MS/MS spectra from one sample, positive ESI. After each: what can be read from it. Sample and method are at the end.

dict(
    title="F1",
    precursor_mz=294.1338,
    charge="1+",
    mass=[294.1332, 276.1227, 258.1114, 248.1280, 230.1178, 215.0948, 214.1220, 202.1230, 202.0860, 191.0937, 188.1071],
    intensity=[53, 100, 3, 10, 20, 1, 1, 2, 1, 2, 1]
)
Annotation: C15H20NO5+; most likely C15H19NO5 as [M+H]+. No structure assigned. Observed at 3.5 min.
Peak assignments: m/z 230.1178 C14H16NO2+ loss of CH2O2 + H2O; m/z 248.1280 C14H18NO3+ loss of CH2O2; m/z 276.1227 C15H18NO4+ loss of H2O; m/z 294.1332 C15H20NO5+ (precursor)

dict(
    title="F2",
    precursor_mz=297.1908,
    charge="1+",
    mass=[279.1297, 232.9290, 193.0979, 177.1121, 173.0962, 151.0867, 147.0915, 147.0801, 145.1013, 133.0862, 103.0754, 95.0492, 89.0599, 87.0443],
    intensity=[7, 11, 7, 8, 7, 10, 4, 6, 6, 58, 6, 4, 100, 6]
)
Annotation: C13H29O7+; most likely C13H28O7 as [M+H]+. No structure assigned. Likely class: Organooxygen compounds. Observed at 3.4 min.
Peak assignments: m/z 87.0443 C4H7O2+; m/z 89.0599 C4H9O2+; m/z 103.0754 C5H11O2+ loss of C8H18O5; m/z 145.1013 C11H13+ loss of C2H16O7; m/z 147.0801 C10H11O+ loss of C3H18O6; m/z 177.1121 C8H17O4+ loss of C5H12O3

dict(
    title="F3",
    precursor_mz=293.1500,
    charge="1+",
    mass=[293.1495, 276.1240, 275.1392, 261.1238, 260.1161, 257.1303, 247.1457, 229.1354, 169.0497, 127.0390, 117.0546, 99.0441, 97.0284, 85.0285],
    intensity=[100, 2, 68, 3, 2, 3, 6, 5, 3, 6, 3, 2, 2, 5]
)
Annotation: The ion is C15H21N2O4+. Observed at 3.5 min.
Peak assignments: m/z 85.0285 C4H5O2+; m/z 127.0390 C6H7O3+ loss of C9H14N2O; m/z 275.1392 C15H19N2O3+ loss of H2O; m/z 293.1495 C15H21N2O4+ (precursor)

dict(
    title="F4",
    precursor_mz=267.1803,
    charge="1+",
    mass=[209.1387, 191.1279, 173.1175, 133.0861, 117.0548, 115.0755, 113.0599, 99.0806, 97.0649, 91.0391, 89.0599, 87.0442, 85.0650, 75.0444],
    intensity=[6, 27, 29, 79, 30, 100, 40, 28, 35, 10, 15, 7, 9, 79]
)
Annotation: C12H27O6+; most likely C12H26O6 as [M+H]+. No structure assigned. Observed at 3.4 min.
Peak assignments: m/z 75.0444 C3H7O2+ loss of C9H20O4; m/z 85.0650 C5H9O+ loss of C7H18O5; m/z 87.0442 C4H7O2+ loss of C8H20O4; m/z 89.0599 C4H9O2+ loss of C8H18O4; m/z 91.0391 C3H7O3+ loss of C9H20O3; m/z 97.0649 C6H9O+ loss of C6H18O5; m/z 99.0806 C6H11O+ loss of C6H16O5; m/z 113.0599 C6H9O2+ loss of C6H18O4; m/z 115.0755 C6H11O2+ loss of C6H16O4; m/z 117.0548 C5H9O3+ loss of C7H18O3; m/z 173.1175 C9H17O3+ loss of C3H10O3; m/z 191.1279 C9H19O4+ loss of C3H8O2; m/z 209.1387 C9H21O5+ loss of C3H6O
Possible structures for C12H26O6 [M+H]+ (probability): 1-[2,3-bis(2-hydroxypropoxy)propoxy]propan-2-ol, CC(O)COCC(COCC(C)O)OCC(C)O 0.17; CC(O)COCC(O)COCC(C)OCC(C)O (in silico) 0.07; 3-[2,3-bis(3-hydroxypropoxy)propoxy]propan-1-ol, OCCCOCC(COCCCO)OCCCO 0.04; 2-[2,3-bis(2-hydroxypropoxy)propoxy]propan-1-ol, CC(O)COCC(COC(C)CO)OCC(C)O 0.04; other 0.68

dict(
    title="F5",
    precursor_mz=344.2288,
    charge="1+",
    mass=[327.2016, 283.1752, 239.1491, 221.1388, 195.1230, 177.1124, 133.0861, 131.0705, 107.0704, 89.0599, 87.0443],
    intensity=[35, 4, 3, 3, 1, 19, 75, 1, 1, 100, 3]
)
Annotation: heptaethylene glycol, OCCOCCOCCOCCOCCOCCOCCO; C14H30O8, [M+NH4]+. No standard was run. Likely class: Organooxygen compounds. Observed at 3.2 min.
Peak assignments: m/z 89.0599 C4H9O2+; m/z 177.1124 C8H17O4+ loss of C6H17NO4; m/z 327.2016 C14H31O8+ loss of NH3
Possible structures for C14H30O8 [M+NH4]+ (probability): heptaethylene glycol, OCCOCCOCCOCCOCCOCCOCCO 0.96; other 0.04

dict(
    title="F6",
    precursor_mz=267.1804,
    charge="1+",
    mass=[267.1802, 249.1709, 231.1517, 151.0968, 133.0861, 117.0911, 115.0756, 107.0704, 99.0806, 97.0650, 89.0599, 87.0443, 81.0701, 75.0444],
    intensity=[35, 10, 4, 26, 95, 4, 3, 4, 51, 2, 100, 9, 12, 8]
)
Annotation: C12H27O6+; most likely C12H26O6 as [M+H]+. No structure assigned. Observed at 3.5 min.
Peak assignments: m/z 75.0444 C3H7O2+ loss of C9H20O4; m/z 81.0701 C6H9+ loss of C6H18O6; m/z 87.0443 C4H7O2+ loss of C8H20O4; m/z 89.0599 C4H9O2+ loss of C8H18O4; m/z 99.0806 C6H11O+ loss of C6H16O5; m/z 107.0704 C4H11O3+ loss of C8H16O3; m/z 151.0968 C6H15O4+ loss of C6H12O2; m/z 249.1709 C12H25O5+ loss of H2O; m/z 267.1802 C12H27O6+ (precursor)

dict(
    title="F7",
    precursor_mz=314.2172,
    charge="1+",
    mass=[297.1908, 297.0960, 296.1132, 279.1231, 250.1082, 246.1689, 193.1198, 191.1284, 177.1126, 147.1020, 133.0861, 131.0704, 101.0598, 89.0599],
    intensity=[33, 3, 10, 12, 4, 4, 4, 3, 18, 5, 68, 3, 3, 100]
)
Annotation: C13H32NO7+; most likely C13H28O7 as [M+NH4]+. No structure assigned. Observed at 3.5 min.
Peak assignments: m/z 89.0599 C4H9O2+; m/z 147.1020 C7H15O3+ loss of C6H17NO4; m/z 297.1908 C13H29O7+ loss of NH3

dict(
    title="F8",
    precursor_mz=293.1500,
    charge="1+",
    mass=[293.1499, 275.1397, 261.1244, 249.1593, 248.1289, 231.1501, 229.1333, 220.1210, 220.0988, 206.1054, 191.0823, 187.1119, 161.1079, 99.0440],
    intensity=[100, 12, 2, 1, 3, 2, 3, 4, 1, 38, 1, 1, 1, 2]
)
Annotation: C15H21N2O4+; most likely C15H20N2O4 as [M+H]+. No structure assigned. Observed at 3.2 min.
Peak assignments: m/z 99.0440 C5H7O2+ loss of C10H14N2O2; m/z 206.1054 C11H14N2O2+•; m/z 229.1333 C14H17N2O+ loss of CH2O2 + H2O; m/z 231.1501 C14H19N2O+ loss of CH2O3; m/z 248.1289 C14H18NO3+ loss of CH3NO; m/z 261.1244 C14H17N2O3+ loss of CH4O; m/z 275.1397 C15H19N2O3+ loss of H2O; m/z 293.1499 C15H21N2O4+ (precursor)

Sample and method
Source given for the study: environmental samples
Mass spectrometer: Q Exactive
Sample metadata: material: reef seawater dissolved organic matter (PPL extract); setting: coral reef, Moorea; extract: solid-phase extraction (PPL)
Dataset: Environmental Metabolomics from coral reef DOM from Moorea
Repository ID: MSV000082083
